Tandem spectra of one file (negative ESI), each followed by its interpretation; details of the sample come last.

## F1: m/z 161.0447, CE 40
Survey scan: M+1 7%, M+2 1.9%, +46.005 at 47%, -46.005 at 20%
73.028 (100, C3H5O2- (C3H4O3 lost)), 79.956 (98), 59.013 (51, C2H3O2-), 81.952 (47), 161.044 (45, precursor), 99.044 (33, C5H7O2- (CH2O3 lost)), 57.033 (28, C3H5O-), 85.028 (25, C4H5O2- (C2H4O3 lost)), 87.008 (21, C3H3O3- (C3H6O2 lost)), 71.013 (17, C3H3O2- (C3H6O3 lost)), 101.024 (14, C4H5O3- (C2H4O2 lost)), 131.032 (14), 89.023 (8, C3H5O3- (C3H4O2 lost)), 113.024 (6, C5H5O3- (CH4O2 lost))
Result: Ion formula C6H9O5-; adduct and structure open. It comes off at 1.5 min.

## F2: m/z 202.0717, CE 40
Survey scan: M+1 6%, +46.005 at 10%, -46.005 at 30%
130.086 (100, C6H12NO2- (C2O3 lost)), 128.034 (34, C5H6NO3- (C3H6O2 lost)), 202.070 (34, precursor), 102.055 (27, C4H8NO2-), 73.028 (23, C3H5O2-), 184.060 (16, C8H10NO4- (H2O lost)), 158.081 (15, C7H12NO3- (CO2 lost)), 158.113 (13), 114.091 (12, C6H12NO- (C2O4 lost)), 170.043 (11, C7H8NO4- (CH4O lost)), 88.039 (9, C3H6NO2-), 72.044 (8, C3H6NO-), 114.055 (7, C5H8NO2- (C3H4O3 lost)), 86.024 (7, C3H4NO2-)
Result: Ion formula C8H12NO5-; adduct and structure open. Class: Carboxylic acids and derivatives. It comes off at 1.5 min.

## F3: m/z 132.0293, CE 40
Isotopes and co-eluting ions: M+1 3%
88.039 (100, C3H6NO2- (CO2 lost)), 132.029 (48, precursor), 115.002 (28, C4H3O4- (NH3 lost)), 71.013 (14, C3H3O2- (CH3NO2 lost)), 114.019 (7, C4H4NO3- (H2O lost))
Result: Ion formula C4H6NO4-; adduct and structure open. Class: Carboxylic acids and derivatives. It comes off at 1.5 min.

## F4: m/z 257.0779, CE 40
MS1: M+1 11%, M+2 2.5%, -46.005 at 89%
128.034 (100, C5H6NO3-), 257.078 (54, precursor), 239.067 (49, C10H11N2O5- (H2O lost)), 80.964 (40), 82.029 (19, C4H4NO-), 127.051 (14, C5H7N2O2-), 169.097 (13, C8H13N2O2- (C2O4 lost)), 113.023 (11, C5H5O3-), 213.087 (11, C9H13N2O4- (CO2 lost)), 225.006 (10), 84.044 (10, C4H6NO-), 116.928 (7), 113.071 (7, C5H9N2O-), 117.017 (6)
Result: Ion formula C10H13N2O6-; adduct and structure open. It comes off at 1.5 min.

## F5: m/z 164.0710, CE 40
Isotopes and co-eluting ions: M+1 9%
147.044 (100, C9H7O2- (NH3 lost)), 83.990 (88), 164.070 (72, precursor), 72.008 (31, C2H2NO2- (C7H8 lost)), 103.054 (5, C8H7- (CH3NO2 lost)), 91.054 (4), 50.003 (3), 80.964 (3), 99.925 (2), 100.039 (2)
Result: Phenylalanine, NC(Cc1ccccc1)C(=O)O; C9H11NO2, [M-H]-. No standard was run. Class: Carboxylic acids and derivatives. It comes off at 1.5 min.
Candidates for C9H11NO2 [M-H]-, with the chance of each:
Phenylalanine, NC(Cc1ccccc1)C(=O)O 91%
other 9%

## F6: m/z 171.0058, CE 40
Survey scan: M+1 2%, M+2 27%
78.958 (100, O3P- (C3H8O3 lost)), 171.005 (22, precursor), 96.969 (7, H2O4P- (C3H6O2 lost))
Result: C3H8O6P-; most likely C3H9O6P as [M-H]-. No structure assigned. It comes off at 1.5 min.
Candidates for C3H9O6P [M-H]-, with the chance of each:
Glycerol 3-phosphate, O=P(O)(O)OCC(O)CO 18%
Glycerol 2-phosphate, O=P(O)(O)OC(CO)CO 18%
other 64%

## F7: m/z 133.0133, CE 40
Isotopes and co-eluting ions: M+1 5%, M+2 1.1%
115.002 (100, C4H3O4- (H2O lost)), 71.013 (51, C3H3O2- (CH2O3 lost)), 133.013 (42, precursor), 115.919 (22), 72.992 (11, C2HO3- (C2H4O2 lost)), 89.023 (8, C3H5O3- (CO2 lost)), 100.932 (4), 87.008 (2, C3H3O3- (CH2O2 lost))
Result: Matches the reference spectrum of Malic acid. Formula C4H6O5, ion [M-H]-, structure O=C(O)CC(O)C(=O)O. It comes off at 1.5 min.

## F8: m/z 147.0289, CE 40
85.028 (100, C4H5O2- (CH2O3 lost)), 71.049 (58), 103.039 (50, C4H7O3- (CO2 lost)), 101.023 (34, C4H5O3- (CH2O2 lost)), 57.033 (28, C3H5O- (C2H2O4 lost)), 87.008 (25, C3H3O3- (C2H4O2 lost)), 147.027 (19, precursor), 129.018 (17, C5H5O4- (H2O lost)), 103.057 (8), 73.028 (8, C3H5O2- (C2H2O3 lost)), 101.059 (8), 59.013 (6, C2H3O2- (C3H4O3 lost)), 129.037 (4), 75.007 (4)
Result: Ion formula C5H7O5-; adduct and structure open. It comes off at 1.5 min.
